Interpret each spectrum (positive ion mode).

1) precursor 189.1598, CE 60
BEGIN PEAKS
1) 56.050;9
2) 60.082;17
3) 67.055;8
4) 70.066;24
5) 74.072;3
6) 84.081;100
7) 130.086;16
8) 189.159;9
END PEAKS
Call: C9H20N2O2, [M+H]+: Nepsilon,nepsilon,nepsilon-trimethyllysine or an isomer (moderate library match). C[N+](C)(C)CCCCC(N)C(=O)[O-]. Belongs to Carboxylic acids and derivatives. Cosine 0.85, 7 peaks. tR 1.5 min.
Assigned peaks: 56.050 C3H6N+ (C6H15NO2 lost) | 60.082 C3H10N+ (C6H11NO2 lost) | 67.055 C5H7+ (C4H14N2O2 lost) | 84.081 C5H10N+ (C4H11NO2 lost) | 130.086 C6H12NO2+ (C3H9N lost) | 189.159 C9H21N2O2+ (precursor)

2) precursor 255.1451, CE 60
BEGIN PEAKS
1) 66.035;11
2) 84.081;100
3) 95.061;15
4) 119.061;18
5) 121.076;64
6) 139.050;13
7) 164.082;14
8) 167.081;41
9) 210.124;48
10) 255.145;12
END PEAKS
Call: Ion formula C11H19N4O3+; adduct and structure open. Class: Carboxylic acids and derivatives. tR 1.5 min.
Assigned peaks: 66.035 C4H4N+ (C7H15N3O3 lost) | 84.081 C5H10N+ (C6H9N3O3 lost) | 95.061 C5H7N2+ (C6H12N2O3 lost) | 119.061 C7H7N2+ (C4H12N2O3 lost) | 121.076 C7H9N2+ (C4H10N2O3 lost) | 139.050 C6H7N2O2+ (C5H12N2O lost) | 164.082 C8H10N3O+ (C3H9NO2 lost) | 167.081 C8H11N2O2+ (C3H8N2O lost) | 210.124 C10H16N3O2+ (CH3NO lost) | 255.145 C11H19N4O3+ (precursor)

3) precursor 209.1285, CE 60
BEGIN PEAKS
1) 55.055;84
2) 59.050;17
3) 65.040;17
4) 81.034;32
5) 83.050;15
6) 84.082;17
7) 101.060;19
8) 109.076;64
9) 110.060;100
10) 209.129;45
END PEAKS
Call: Ion formula C11H17N2O2+; adduct and structure open. tR 1.5 min.
Assigned peaks: 55.055 C4H7+ (C7H10N2O2 lost) | 59.050 C3H7O+ (C8H10N2O lost) | 65.040 C5H5+ (C6H12N2O2 lost) | 81.034 C5H5O+ (C6H12N2O lost) | 83.050 C5H7O+ (C6H10N2O lost) | 84.082 C5H10N+ (C6H7NO2 lost) | 101.060 C5H9O2+ (C6H8N2 lost) | 109.076 C6H9N2+ (C5H8O2 lost) | 110.060 C6H8NO+ (C5H9NO lost) | 209.129 C11H17N2O2+ (precursor)

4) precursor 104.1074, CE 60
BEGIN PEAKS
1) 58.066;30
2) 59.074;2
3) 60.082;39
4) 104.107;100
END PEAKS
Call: Best structure, with high confidence: Choline, C[N+](C)(C)CCO (C5H14NO, [M]+). Class: Organonitrogen compounds. tR 1.6 min.
Assigned peaks: 58.066 C3H8N+ dimethyliminium | 60.082 C3H10N+ protonated trimethylamine | 104.107 C5H14NO+ (precursor)
Structure candidates for C5H14NO [M]+, most likely first: Choline, C[N+](C)(C)CCO 91% | not listed 9%

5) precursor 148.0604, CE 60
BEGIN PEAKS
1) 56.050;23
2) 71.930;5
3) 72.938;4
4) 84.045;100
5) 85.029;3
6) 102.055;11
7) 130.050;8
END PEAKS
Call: C5H9NO4, seen as [M+H]+. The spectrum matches glutamic acid, NC(CCC(=O)O)C(=O)O (MSI level 2). Class: Carboxylic acids and derivatives. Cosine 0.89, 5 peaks. tR 1.7 min.
Assigned peaks: 56.050 C3H6N+ (C2H4O4 lost) | 84.045 C4H6NO+ (CH2O2 + H2O lost) | 85.029 C4H5O2+ (CH5NO2 lost) | 102.055 C4H8NO2+ (CH2O2 lost) | 130.050 C5H8NO3+ (H2O lost)

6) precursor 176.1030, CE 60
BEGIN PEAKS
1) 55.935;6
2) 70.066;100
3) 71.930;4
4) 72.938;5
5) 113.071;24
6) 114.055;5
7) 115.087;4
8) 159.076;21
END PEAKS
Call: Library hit: Citrulline; C6H13N3O3; [M+H]+; NC(=O)NCCCC(N)C(=O)O. Compound class: Carboxylic acids and derivatives. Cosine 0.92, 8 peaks. tR 1.7 min.
Assigned peaks: 70.066 C4H8N+ (C2H6N2O3 lost) | 113.071 C5H9N2O+ (CH5NO2 lost) | 114.055 C5H8NO2+ (CH6N2O lost) | 115.087 C5H11N2O+ (CH3NO2 lost) | 159.076 C6H11N2O3+ (NH3 lost)

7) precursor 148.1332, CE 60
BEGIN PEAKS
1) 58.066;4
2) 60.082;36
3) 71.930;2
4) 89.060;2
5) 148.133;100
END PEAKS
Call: Ion formula C7H18NO2+; adduct and structure open. Class: Organonitrogen compounds. tR 2.0 min.
Assigned peaks: 58.066 C3H8N+ (C4H10O2 lost) | 60.082 C3H10N+ (C4H8O2 lost) | 148.133 C7H18NO2+ (precursor)
Structure candidates for C7H18NO2 [M]+, most likely first: 2-(2-hydroxyethoxy)ethyl-trimethylazanium, C[N+](C)(C)CCOCCO 14% | CC(O)C(O)C[N+](C)(C)C (in silico) 8% | 2,4-dihydroxybutyl(trimethyl)azanium, C[N+](C)(C)CC(O)CCO 5% | not listed 73%

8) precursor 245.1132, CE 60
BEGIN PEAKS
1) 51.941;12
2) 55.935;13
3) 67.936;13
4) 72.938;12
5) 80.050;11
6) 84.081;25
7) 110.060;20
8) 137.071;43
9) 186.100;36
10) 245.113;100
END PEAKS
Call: Best structure, with high confidence: palythine, COC1C(=N)CC(O)(CO)CC1=NCC(=O)O (C10H16N2O5, [M+H]+). Class: Carboxylic acids and derivatives. tR 2.0 min.
Assigned peaks: 80.050 C5H6N+ (C5H11NO5 lost) | 84.081 C5H10N+ (C5H7NO5 lost) | 110.060 C6H8NO+ (C4H9NO4 lost) | 137.071 C7H9N2O+ (C3H8O4 lost) | 245.113 C10H17N2O5+ (precursor)
Structure candidates for C10H16N2O5 [M+H]+, most likely first: palythine, COC1C(=N)CC(O)(CO)CC1=NCC(=O)O 92% | not listed 8%

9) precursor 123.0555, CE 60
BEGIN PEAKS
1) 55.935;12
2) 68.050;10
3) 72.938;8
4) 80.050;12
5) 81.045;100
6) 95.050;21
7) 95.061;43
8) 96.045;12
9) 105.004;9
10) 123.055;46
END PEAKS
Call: Ion formula C6H7N2O+; adduct and structure open. tR 2.1 min.
Assigned peaks: 68.050 C4H6N+ (C2HNO lost) | 80.050 C5H6N+ (HNCO lost) | 81.045 C4H5N2+ (C2H2O lost) | 95.061 C5H7N2+ (CO lost) | 96.045 C5H6NO+ (HCN lost) | 123.055 C6H7N2O+ (precursor)
Structure candidates, most likely first: imidazole propionate, O=C(O)CCc1c[nH]cn1 as [M+H-H2O]+ 30% | 2-Acetylpyrazine, CC(=O)c1cnccn1 as [M+H]+ 5% | not listed 65%

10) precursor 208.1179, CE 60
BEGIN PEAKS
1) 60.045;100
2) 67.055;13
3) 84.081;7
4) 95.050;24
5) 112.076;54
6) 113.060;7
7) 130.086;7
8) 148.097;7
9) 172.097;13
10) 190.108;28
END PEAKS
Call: C8H18NO5+; most likely C8H17NO5 as [M+H]+. No structure assigned. tR 2.1 min.
Assigned peaks: 60.045 C2H6NO+ (C6H12O4 lost) | 67.055 C5H7+ (C3H11NO5 lost) | 84.081 C5H10N+ (C3H8O5 lost) | 95.050 C6H7O+ (C2H11NO4 lost) | 112.076 C6H10NO+ (C2H8O4 lost) | 113.060 C6H9O2+ (C2H9NO3 lost) | 130.086 C6H12NO2+ (C2H6O3 lost) | 148.097 C6H14NO3+ (C2H4O2 lost) | 172.097 C8H14NO3+ (2 H2O lost) | 190.108 C8H16NO4+ (H2O lost)
Structure candidates for C8H17NO5 [M+H]+, most likely first: N-[(2S,3R,4S,5R)-1,3,4,5-tetrahydroxyhexan-2-yl]acetamide, CC(=O)NC(CO)C(O)C(O)C(C)O 10% | N-[(2S,3R,4S,5R)-3,4,5,6-tetrahydroxyhexan-2-yl]acetamide, CC(=O)NC(C)C(O)C(O)C(O)CO 4% | not listed 86%

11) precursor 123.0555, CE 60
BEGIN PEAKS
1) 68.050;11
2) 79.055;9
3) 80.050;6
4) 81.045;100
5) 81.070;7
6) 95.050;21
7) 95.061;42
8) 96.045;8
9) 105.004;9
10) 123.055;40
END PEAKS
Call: Ion formula C6H7N2O+; adduct and structure open. tR 2.3 min.
Assigned peaks: 68.050 C4H6N+ (C2HNO lost) | 80.050 C5H6N+ (HNCO lost) | 81.045 C4H5N2+ (C2H2O lost) | 95.061 C5H7N2+ (CO lost) | 96.045 C5H6NO+ (HCN lost) | 123.055 C6H7N2O+ (precursor)
Structure candidates, most likely first: imidazole propionate, O=C(O)CCc1c[nH]cn1 as [M+H-H2O]+ 30% | 2-Acetylpyrazine, CC(=O)c1cnccn1 as [M+H]+ 5% | not listed 65%

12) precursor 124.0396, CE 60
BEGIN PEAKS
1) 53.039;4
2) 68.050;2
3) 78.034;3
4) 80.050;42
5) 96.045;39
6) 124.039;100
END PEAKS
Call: [M+H]+ of nicotinic acid (C6H5NO2); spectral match. O=C(O)c1cccnc1 Ambiguous: Isonicotinic acid (O=C(O)c1ccncc1) fits too. Compound class: Pyridines and derivatives. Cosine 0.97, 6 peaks. tR 2.6 min.
Assigned peaks: 53.039 C4H5+ (C2HNO2 lost) | 68.050 C4H6N+ (C2O2 lost) | 78.034 C5H4N+ (CH2O2 lost) | 80.050 C5H6N+ (CO2 lost) | 96.045 C5H6NO+ (CO lost) | 124.039 C6H6NO2+ (precursor)

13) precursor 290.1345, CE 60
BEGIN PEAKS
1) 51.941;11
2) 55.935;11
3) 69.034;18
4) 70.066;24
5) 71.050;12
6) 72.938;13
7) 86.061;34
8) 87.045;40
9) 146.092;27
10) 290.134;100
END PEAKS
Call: Ion formula C11H20N3O6+; adduct and structure open. tR 2.7 min.
Assigned peaks: 69.034 C4H5O+ | 70.066 C4H8N+ | 71.050 C4H7O+ | 86.061 C4H8NO+ | 87.045 C4H7O2+ | 146.092 C5H12N3O2+ (C6H8O4 lost) | 290.134 C11H20N3O6+ (precursor)

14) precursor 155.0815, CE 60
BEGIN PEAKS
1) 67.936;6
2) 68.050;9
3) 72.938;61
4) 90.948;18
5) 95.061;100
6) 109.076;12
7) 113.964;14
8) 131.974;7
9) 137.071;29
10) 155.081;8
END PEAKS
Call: Ion formula C7H11N2O2+; adduct and structure open. This ion alone may not settle the call. tR 2.7 min.
Assigned peaks: 68.050 C4H6N+ (C3H5NO2 lost) | 95.061 C5H7N2+ (C2H4O2 lost) | 109.076 C6H9N2+ (CH2O2 lost) | 137.071 C7H9N2O+ (H2O lost) | 155.081 C7H11N2O2+ (precursor)

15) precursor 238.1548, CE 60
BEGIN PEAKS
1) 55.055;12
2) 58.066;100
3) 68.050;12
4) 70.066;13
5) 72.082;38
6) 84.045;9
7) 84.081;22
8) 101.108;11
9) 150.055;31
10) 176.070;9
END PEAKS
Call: C12H20N3O2+; most likely C12H19N3O2 as [M+H]+. No structure assigned. Class: Benzene and substituted derivatives. tR 2.7 min.
Assigned peaks: 55.055 C4H7+ (C8H13N3O2 lost) | 58.066 C3H8N+ (C9H12N2O2 lost) | 68.050 C4H6N+ (C8H14N2O2 lost) | 70.066 C4H8N+ (C8H12N2O2 lost) | 72.082 C4H10N+ (C8H10N2O2 lost) | 84.045 C4H6NO+ (C8H14N2O lost) | 84.081 C5H10N+ (C7H10N2O2 lost) | 101.108 C5H13N2+ (C7H7NO2 lost) | 150.055 C8H8NO2+ (C4H12N2 lost)

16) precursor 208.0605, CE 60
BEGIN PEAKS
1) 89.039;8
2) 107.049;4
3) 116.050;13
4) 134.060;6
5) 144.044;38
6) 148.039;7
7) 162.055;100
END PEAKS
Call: C10H10NO4+; most likely C10H9NO4 as [M+H]+. No structure assigned. Class: Indoles and derivatives. tR 3.1 min.
Assigned peaks: 89.039 C7H5+ (C3H5NO4 lost) | 116.050 C8H6N+ (C2H4O4 lost) | 134.060 C8H8NO+ (C2H2O3 lost) | 144.044 C9H6NO+ (CH2O2 + H2O lost) | 148.039 C8H6NO2+ (C2H4O2 lost) | 162.055 C9H8NO2+ (CH2O2 lost)
Structure candidates for C10H9NO4 [M+H]+, most likely first: 2-(7-hydroxy-2-oxo-1,3-dihydroindol-3-yl)acetic acid, O=C(O)CC1C(=O)Nc2c(O)cccc21 14% | 2-(6-hydroxy-2-oxo-1,3-dihydroindol-3-yl)acetic acid, O=C(O)CC1C(=O)Nc2cc(O)ccc21 5% | 2-(5-hydroxy-2-oxo-1,3-dihydroindol-3-yl)acetic acid, O=C(O)CC1C(=O)Nc2ccc(O)cc21 (in silico) 3% | not listed 78%

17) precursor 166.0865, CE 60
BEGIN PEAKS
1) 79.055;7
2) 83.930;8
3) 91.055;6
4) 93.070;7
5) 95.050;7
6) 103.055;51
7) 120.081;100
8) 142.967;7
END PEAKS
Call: [M+H]+, C9H11NO2, NC(Cc1ccccc1)C(=O)O, Phenylalanine [level 2]. Belongs to Organic acids and derivatives > Carboxylic acids and derivatives. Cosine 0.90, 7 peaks. tR 3.2 min.
Assigned peaks: 79.055 C6H7+ from *c1ccccc1 | 91.055 C7H7+ benzyl/tropylium | 93.070 C7H9+ from *Cc1ccccc1 | 95.050 C6H7O+ (C3H5NO lost) | 103.055 C8H7+ (CH5NO2 lost) | 120.081 C8H10N+ phenylalanine immonium

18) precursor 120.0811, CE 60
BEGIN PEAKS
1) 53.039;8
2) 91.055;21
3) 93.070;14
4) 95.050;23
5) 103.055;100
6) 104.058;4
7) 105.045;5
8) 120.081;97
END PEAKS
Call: Ion formula C8H10N+; adduct and structure open. May be an in-source fragment. tR 3.2 min.
Assigned peaks: 53.039 C4H5+ (C4H5N lost) | 91.055 C7H7+ (CH3N lost) | 93.070 C7H9+ (HCN lost) | 103.055 C8H7+ (NH3 lost) | 120.081 C8H10N+ (precursor)

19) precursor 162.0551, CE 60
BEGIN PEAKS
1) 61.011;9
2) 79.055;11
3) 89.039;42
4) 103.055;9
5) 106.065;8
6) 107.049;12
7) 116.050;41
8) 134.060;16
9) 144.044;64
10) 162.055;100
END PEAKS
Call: C9H8NO2+; most likely C9H7NO2 as [M+H]+. No structure assigned. tR 3.3 min.
Assigned peaks: 79.055 C6H7+ (C3HNO2 lost) | 89.039 C7H5+ (C2H3NO2 lost) | 103.055 C8H7+ (CHNO2 lost) | 106.065 C7H8N+ (C2O2 lost) | 107.049 C7H7O+ (C2HNO lost) | 116.050 C8H6N+ (CH2O2 lost) | 134.060 C8H8NO+ (CO lost) | 144.044 C9H6NO+ (H2O lost) | 162.055 C9H8NO2+ (precursor)

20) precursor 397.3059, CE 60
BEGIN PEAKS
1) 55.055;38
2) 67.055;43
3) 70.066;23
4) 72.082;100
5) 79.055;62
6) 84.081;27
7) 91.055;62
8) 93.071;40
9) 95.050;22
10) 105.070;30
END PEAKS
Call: C22H41N2O4+; most likely C22H40N2O4 as [M+H]+. No structure assigned. tR 3.5 min.
Assigned peaks: 55.055 C4H7+ | 67.055 C5H7+ | 70.066 C4H8N+ | 72.082 C4H10N+ | 79.055 C6H7+ | 84.081 C5H10N+ | 91.055 C7H7+ | 93.071 C7H9+ | 95.050 C6H7O+ | 105.070 C8H9+

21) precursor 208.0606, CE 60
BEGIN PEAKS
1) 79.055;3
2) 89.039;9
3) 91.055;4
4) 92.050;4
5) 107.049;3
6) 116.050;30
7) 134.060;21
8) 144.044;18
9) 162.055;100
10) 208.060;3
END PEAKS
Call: C10H10NO4+; most likely C10H9NO4 as [M+H]+. No structure assigned. Class: Indoles and derivatives. tR 3.5 min.
Assigned peaks: 89.039 C7H5+ (C3H5NO4 lost) | 91.055 C7H7+ (C3H3NO4 lost) | 92.050 C6H6N+ (C4H4O4 lost) | 116.050 C8H6N+ (C2H4O4 lost) | 134.060 C8H8NO+ (C2H2O3 lost) | 144.044 C9H6NO+ (CH2O2 + H2O lost) | 162.055 C9H8NO2+ (CH2O2 lost) | 208.060 C10H10NO4+ (precursor)
Structure candidates for C10H9NO4 [M+H]+, most likely first: 2-(7-hydroxy-2-oxo-1,3-dihydroindol-3-yl)acetic acid, O=C(O)CC1C(=O)Nc2c(O)cccc21 14% | 2-(6-hydroxy-2-oxo-1,3-dihydroindol-3-yl)acetic acid, O=C(O)CC1C(=O)Nc2cc(O)ccc21 5% | 2-(5-hydroxy-2-oxo-1,3-dihydroindol-3-yl)acetic acid, O=C(O)CC1C(=O)Nc2ccc(O)cc21 (in silico) 3% | not listed 78%

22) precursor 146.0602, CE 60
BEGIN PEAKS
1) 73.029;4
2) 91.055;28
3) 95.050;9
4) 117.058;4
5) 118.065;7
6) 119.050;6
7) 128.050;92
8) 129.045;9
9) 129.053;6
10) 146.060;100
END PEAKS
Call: Ion formula C9H8NO+; adduct and structure open. Class: Isoquinolines and derivatives. May be an in-source fragment. tR 3.6 min.
Assigned peaks: 91.055 C7H7+ (C2HNO lost) | 118.065 C8H8N+ (CO lost) | 119.050 C8H7O+ (HCN lost) | 128.050 C9H6N+ (H2O lost) | 146.060 C9H8NO+ (precursor)

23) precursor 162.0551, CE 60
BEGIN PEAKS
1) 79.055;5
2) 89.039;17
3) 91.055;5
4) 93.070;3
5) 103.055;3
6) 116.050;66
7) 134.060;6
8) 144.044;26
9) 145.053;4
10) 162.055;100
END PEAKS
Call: C9H8NO2+; most likely C9H7NO2 as [M+H]+. No structure assigned. tR 3.6 min.
Assigned peaks: 79.055 C6H7+ (C3HNO2 lost) | 89.039 C7H5+ (C2H3NO2 lost) | 91.055 C7H7+ (C2HNO2 lost) | 103.055 C8H7+ (CHNO2 lost) | 116.050 C8H6N+ (CH2O2 lost) | 134.060 C8H8NO+ (CO lost) | 144.044 C9H6NO+ (H2O lost) | 162.055 C9H8NO2+ (precursor)

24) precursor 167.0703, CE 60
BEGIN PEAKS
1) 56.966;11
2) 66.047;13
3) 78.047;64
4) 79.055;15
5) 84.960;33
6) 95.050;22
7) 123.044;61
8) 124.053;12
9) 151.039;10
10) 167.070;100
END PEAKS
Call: Ion formula C9H11O3+; adduct and structure open. tR 3.9 min.
Assigned peaks: 78.047 C6H6+• | 79.055 C6H7+ (C3H4O3 lost) | 95.050 C6H7O+ (C3H4O2 lost) | 123.044 C7H7O2+ (C2H4O lost) | 124.053 C7H8O2+• | 151.039 C8H7O3+ (CH4 lost) | 167.070 C9H11O3+ (precursor)

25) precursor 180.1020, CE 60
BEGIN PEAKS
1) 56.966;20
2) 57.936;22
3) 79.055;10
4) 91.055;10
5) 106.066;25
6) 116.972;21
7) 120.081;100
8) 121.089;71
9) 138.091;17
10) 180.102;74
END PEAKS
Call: Ion formula C10H14NO2+; adduct and structure open. tR 4.0 min.
Assigned peaks: 79.055 C6H7+ (C4H7NO2 lost) | 91.055 C7H7+ (C3H7NO2 lost) | 106.066 C7H8N+ (C3H6O2 lost) | 120.081 C8H10N+ (C2H4O2 lost) | 121.089 C8H11N+• | 138.091 C8H12NO+ (C2H2O lost) | 180.102 C10H14NO2+ (precursor)

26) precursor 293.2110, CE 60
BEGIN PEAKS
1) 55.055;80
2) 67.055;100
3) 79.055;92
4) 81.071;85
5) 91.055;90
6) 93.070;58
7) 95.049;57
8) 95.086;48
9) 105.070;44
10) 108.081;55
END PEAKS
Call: Ion formula C18H29O3+; adduct and structure open. tR 4.0 min.
Assigned peaks: 55.055 C4H7+ | 67.055 C5H7+ | 79.055 C6H7+ | 81.071 C6H9+ | 91.055 C7H7+ | 93.070 C7H9+ | 95.049 C6H7O+ (C12H22O2 lost) | 95.086 C7H11+ (C11H18O3 lost) | 105.070 C8H9+ (C10H20O3 lost)

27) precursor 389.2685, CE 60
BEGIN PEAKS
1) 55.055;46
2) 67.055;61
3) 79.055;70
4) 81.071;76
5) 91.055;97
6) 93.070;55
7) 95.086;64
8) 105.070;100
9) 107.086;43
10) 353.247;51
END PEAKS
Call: Ion formula C24H37O4+; adduct and structure open. tR 4.0 min.
Assigned peaks: 55.055 C4H7+ | 67.055 C5H7+ | 79.055 C6H7+ | 81.071 C6H9+ | 91.055 C7H7+ | 93.070 C7H9+ | 95.086 C7H11+ | 105.070 C8H9+ | 107.086 C8H11+

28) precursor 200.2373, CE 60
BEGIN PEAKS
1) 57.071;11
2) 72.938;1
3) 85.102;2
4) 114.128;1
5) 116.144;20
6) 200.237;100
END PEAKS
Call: Ion formula C13H30N+; adduct and structure open. Class: Organonitrogen compounds. tR 4.2 min.
Assigned peaks: 57.071 C4H9+ (C9H21N lost) | 85.102 C6H13+ (C7H17N lost) | 114.128 C7H16N+ (C6H14 lost) | 116.144 C7H18N+ (C6H12 lost) | 200.237 C13H30N+ (precursor)

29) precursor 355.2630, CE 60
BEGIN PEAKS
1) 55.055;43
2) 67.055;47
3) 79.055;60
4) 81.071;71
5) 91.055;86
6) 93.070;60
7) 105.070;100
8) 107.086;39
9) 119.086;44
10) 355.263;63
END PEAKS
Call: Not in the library, but it fragments like dehydroabietic acid (CC(C)c1ccc2c(c1)CCC1C(C)(C(=O)O)CCCC21C) offset by +54.0470 = +C4H6. Likely C24H34O2, observed as [M+H]+. The scaffold is a hypothesis. tR 4.2 min.
Assigned peaks: 55.055 C4H7+ | 67.055 C5H7+ | 79.055 C6H7+ | 81.071 C6H9+ | 91.055 C7H7+ | 93.070 C7H9+ | 105.070 C8H9+ | 107.086 C8H11+ | 119.086 C9H11+ | 355.263 C24H35O2+ (precursor)

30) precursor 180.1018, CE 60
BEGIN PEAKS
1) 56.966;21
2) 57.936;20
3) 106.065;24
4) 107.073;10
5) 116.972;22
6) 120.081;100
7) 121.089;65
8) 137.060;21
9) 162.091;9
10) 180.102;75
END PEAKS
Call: Ion formula C10H14NO2+; adduct and structure open. tR 4.2 min.
Assigned peaks: 106.065 C7H8N+ (C3H6O2 lost) | 120.081 C8H10N+ (C2H4O2 lost) | 121.089 C8H11N+• | 137.060 C8H9O2+ (C2H5N lost) | 162.091 C10H12NO+ (H2O lost) | 180.102 C10H14NO2+ (precursor)

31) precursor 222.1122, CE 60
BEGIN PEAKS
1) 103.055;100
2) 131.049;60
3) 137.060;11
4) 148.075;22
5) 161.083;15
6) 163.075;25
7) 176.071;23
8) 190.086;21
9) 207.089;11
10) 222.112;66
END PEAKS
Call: Ion formula C12H16NO3+; adduct and structure open. tR 4.2 min.
Assigned peaks: 103.055 C8H7+ (C4H9NO3 lost) | 131.049 C9H7O+ (C3H9NO2 lost) | 137.060 C8H9O2+ (C4H7NO lost) | 148.075 C9H10NO+ (C3H6O2 lost) | 161.083 C10H11NO+• | 163.075 C10H11O2+ (C2H5NO lost) | 176.071 C10H10NO2+ (C2H6O lost) | 190.086 C11H12NO2+ (CH4O lost) | 207.089 C11H13NO3+• | 222.112 C12H16NO3+ (precursor)
Structure candidates for C12H15NO3 [M+H]+, most likely first: N-[3-(4-hydroxy-3-methoxyphenyl)prop-2-enyl]acetamide, COc1cc(C=CCNC(C)=O)ccc1O 28% | not listed 72%

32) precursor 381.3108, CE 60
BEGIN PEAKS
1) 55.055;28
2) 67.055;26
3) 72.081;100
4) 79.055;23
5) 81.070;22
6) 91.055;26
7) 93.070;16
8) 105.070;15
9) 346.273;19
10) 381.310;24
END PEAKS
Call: Best ion formula, uncertain: C22H41N2O3+. tR 4.3 min.
Assigned peaks: 55.055 C4H7+ | 67.055 C5H7+ | 72.081 C4H10N+ | 79.055 C6H7+ | 81.070 C6H9+ | 91.055 C7H7+ | 93.070 C7H9+ | 105.070 C8H9+ | 381.310 C22H41N2O3+ (precursor)

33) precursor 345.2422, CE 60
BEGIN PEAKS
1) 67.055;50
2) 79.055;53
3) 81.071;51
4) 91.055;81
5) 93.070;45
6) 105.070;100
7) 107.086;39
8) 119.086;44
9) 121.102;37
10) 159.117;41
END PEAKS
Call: Ion formula C22H33O3+; adduct and structure open. tR 4.4 min.
Assigned peaks: 67.055 C5H7+ | 79.055 C6H7+ | 81.071 C6H9+ | 91.055 C7H7+ | 93.070 C7H9+ | 105.070 C8H9+ | 107.086 C8H11+ | 119.086 C9H11+ | 121.102 C9H13+ | 159.117 C12H15+ (C10H18O3 lost)

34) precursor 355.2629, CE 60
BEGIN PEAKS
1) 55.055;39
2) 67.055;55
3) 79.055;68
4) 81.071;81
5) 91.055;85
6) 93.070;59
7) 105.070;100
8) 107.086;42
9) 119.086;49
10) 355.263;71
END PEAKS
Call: Ion formula C24H35O2+; adduct and structure open. Class: Steroids and steroid derivatives. tR 4.4 min.
Assigned peaks: 55.055 C4H7+ | 67.055 C5H7+ | 79.055 C6H7+ | 81.071 C6H9+ | 91.055 C7H7+ | 93.070 C7H9+ | 105.070 C8H9+ | 107.086 C8H11+ | 119.086 C9H11+ | 355.263 C24H35O2+ (precursor)

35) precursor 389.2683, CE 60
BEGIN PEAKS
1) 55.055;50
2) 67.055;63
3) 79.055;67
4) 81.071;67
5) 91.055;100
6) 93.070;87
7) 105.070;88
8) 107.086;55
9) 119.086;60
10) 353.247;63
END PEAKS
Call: Level 3: related to the [M+H-H2O]+ ion of Gitoxigenin, CC12CCC(O)CC1CCC1C2CCC2(C)C(C3=CC(=O)OC3)C(O)CC12O, with +CH4 (+16.0313 Da). That gives C24H37O4+. The link is tentative. tR 4.4 min.
Assigned peaks: 67.055 C5H7+ | 79.055 C6H7+ | 81.071 C6H9+ | 91.055 C7H7+ | 93.070 C7H9+ | 105.070 C8H9+ | 107.086 C8H11+ | 119.086 C9H11+

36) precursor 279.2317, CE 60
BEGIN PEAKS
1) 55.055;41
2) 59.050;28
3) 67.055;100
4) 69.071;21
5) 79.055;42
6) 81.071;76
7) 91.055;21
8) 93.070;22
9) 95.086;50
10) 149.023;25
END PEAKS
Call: Ion formula C18H31O2+; adduct and structure open. Class: Fatty Acyls. tR 4.4 min.
Assigned peaks: 55.055 C4H7+ | 59.050 C3H7O+ | 67.055 C5H7+ | 69.071 C5H9+ | 79.055 C6H7+ | 81.071 C6H9+ (C12H22O2 lost) | 91.055 C7H7+ (C11H24O2 lost) | 93.070 C7H9+ (C11H22O2 lost) | 95.086 C7H11+ (C11H20O2 lost)

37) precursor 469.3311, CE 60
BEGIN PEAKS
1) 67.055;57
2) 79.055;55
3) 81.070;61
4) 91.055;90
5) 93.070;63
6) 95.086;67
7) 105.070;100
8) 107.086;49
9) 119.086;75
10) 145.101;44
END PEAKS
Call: Ion formula C30H45O4+; adduct and structure open. tR 4.5 min.
Assigned peaks: 67.055 C5H7+ | 79.055 C6H7+ | 81.070 C6H9+ | 91.055 C7H7+ | 93.070 C7H9+ | 95.086 C7H11+ | 105.070 C8H9+ | 107.086 C8H11+ | 119.086 C9H11+ | 145.101 C11H13+

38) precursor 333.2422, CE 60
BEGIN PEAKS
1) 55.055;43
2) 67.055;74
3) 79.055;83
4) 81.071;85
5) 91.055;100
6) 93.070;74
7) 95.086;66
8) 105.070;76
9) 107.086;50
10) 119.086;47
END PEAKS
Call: Ion formula C21H33O3+; adduct and structure open. tR 4.5 min.
Assigned peaks: 55.055 C4H7+ | 67.055 C5H7+ | 79.055 C6H7+ | 81.071 C6H9+ | 91.055 C7H7+ | 93.070 C7H9+ | 95.086 C7H11+ | 105.070 C8H9+ | 107.086 C8H11+ | 119.086 C9H11+

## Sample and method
Source: Rattus norvegicus
Instrument: Thermo Q Exactive Orbitrap
Preparation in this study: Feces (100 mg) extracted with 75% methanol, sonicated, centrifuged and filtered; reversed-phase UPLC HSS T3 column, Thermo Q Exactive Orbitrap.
Time: 2 weeks
Health: CCl4-induced liver fibrosis
Material: feces
Dose: 100 mg/kg body weight
Sample metadata: concentration: 100 mg/kg (body weight)
Data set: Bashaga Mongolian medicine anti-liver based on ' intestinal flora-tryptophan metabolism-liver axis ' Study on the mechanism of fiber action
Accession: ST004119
